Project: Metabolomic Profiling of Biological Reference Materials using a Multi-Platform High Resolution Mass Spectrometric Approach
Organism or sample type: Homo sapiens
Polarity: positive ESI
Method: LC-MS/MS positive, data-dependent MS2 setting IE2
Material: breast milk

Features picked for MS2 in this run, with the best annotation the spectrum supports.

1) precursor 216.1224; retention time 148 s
[70.0652] 3 "C4H8N+ (C6H10O4 lost)"
[74.0600] 5 "C3H8NO+ (C7H10O3 lost)"
[79.0009] 1
[97.9391] 1
[114.0661] 8
[152.0796] 2
[152.1067] 3 "C9H14NO+ (CH2O2 + H2O lost)"
[153.1771] 1
[180.1019] 5 "C10H14NO2+ (2 H2O lost)"
[198.0854] 3
[198.1121] 14 "C10H16NO3+ (H2O lost)"
[216.1227] 100 "C10H18NO4+ (precursor)"
ID: Ion formula C10H18NO4+; adduct and structure open.
Candidates for C10H17NO4 [M+H]+, with the chance of each: 6-hydroxyoct-1-enoylglycine, CCC(O)CCCC(C=O)=NCC(=O)O 20%; 2-[3-(carboxymethyl)-2-methylpiperidin-4-yl]acetic acid, CC1NCCC(CC(=O)O)C1CC(=O)O 9%; 2-[4-(carboxymethyl)-1-methylpiperidin-4-yl]acetic acid, CN1CCC(CC(=O)O)(CC(=O)O)CC1 5%; none of these 66%

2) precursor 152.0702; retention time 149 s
[58.0654] 2
[59.0732] 3
[65.0386] 2
[106.0653] 1
[106.0731] 2
[107.9596] 1
[108.0442] 1
[110.0599] 57 "C6H8NO+ (C2H2O lost)"
[111.0439] 2
[124.0754] 2
[124.0845] 1
[134.0598] 4 "C8H8NO+ (H2O lost)"
[152.0704] 100 "C8H10NO2+ (precursor)"
ID: Ion formula C8H10NO2+; adduct and structure open.

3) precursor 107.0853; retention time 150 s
[53.0389] 20 "C4H5+ (C4H6 lost)"
[55.0182] 3
[61.0479] 5
[65.0385] 6 "C5H5+ (C3H6 lost)"
[70.9797] 3
[79.0541] 100 "C6H7+ (C2H4 lost)"
[88.9524] 6
[88.9902] 5
[91.0541] 64 "C7H7+ (CH4 lost)"
[95.0489] 25
[97.0076] 12
[105.0445] 7
[105.0698] 33
[107.0854] 91 "C8H11+ (precursor)"
ID: Ion formula C8H11+; adduct and structure open.
Candidates for C8H12O [M+H-H2O]+, with the chance of each: 2,5-dimethylcyclohexa-2,4-dien-1-ol, CC1=CC=C(C)C(O)C1 7%; 1,5-dimethylcyclohexa-2,4-dien-1-ol, CC1=CC=CC(C)(O)C1 6%; 1,4-dimethylcyclohexa-2,4-dien-1-ol, CC1=CCC(C)(O)C=C1 5%; none of these 82%

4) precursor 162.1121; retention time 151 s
[54.9995] 1
[55.9345] 2
[60.0810] 12 "C3H10N+ (C4H6O3 lost)"
[61.0286] 2 "C2H5O2+ (C5H11NO lost)"
[68.0261] 1
[85.0283] 6 "C4H5O2+ (C3H11NO lost)"
[102.0905] 2 "C5H12NO+ (C2H4O2 lost)"
[103.0388] 14 "C4H7O3+ (C3H9N lost)"
[111.0625] 2
[116.0706] 4 "C5H10NO2+ (C2H6O lost)"
[134.0687] 3
[137.0518] 1
[144.0650] 3
[162.1123] 100 "C7H16NO3+ (precursor)"
ID: Ion formula C7H16NO3+; adduct and structure open.

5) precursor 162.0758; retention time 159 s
[55.0544] 2
[56.0497] 9 "C3H6N+ (C3H6O4 lost)"
[60.0810] 11
[84.0443] 100 "C4H6NO+ (C2H6O3 lost)"
[102.0548] 3 "C4H8NO2+ (piece *CCC(N)C(=O)O)"
[102.0629] 3
[103.0388] 5 "C4H7O3+ (C2H5NO lost)"
[103.0636] 8
[116.0704] 83 "C5H10NO2+ (CH2O2 lost)"
[130.0498] 43 "C5H8NO3+ (CH4O lost)"
[144.0654] 3 "C6H10NO3+ (H2O lost)"
[145.0493] 14 "C6H9O4+ (NH3 lost)"
[162.0760] 19 "C6H12NO4+ (precursor)"
ID: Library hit: Glutamic acid gamma methyl ester; C6H11NO4; [M+H]+; COC(=O)CCC(N)C(=O)O.
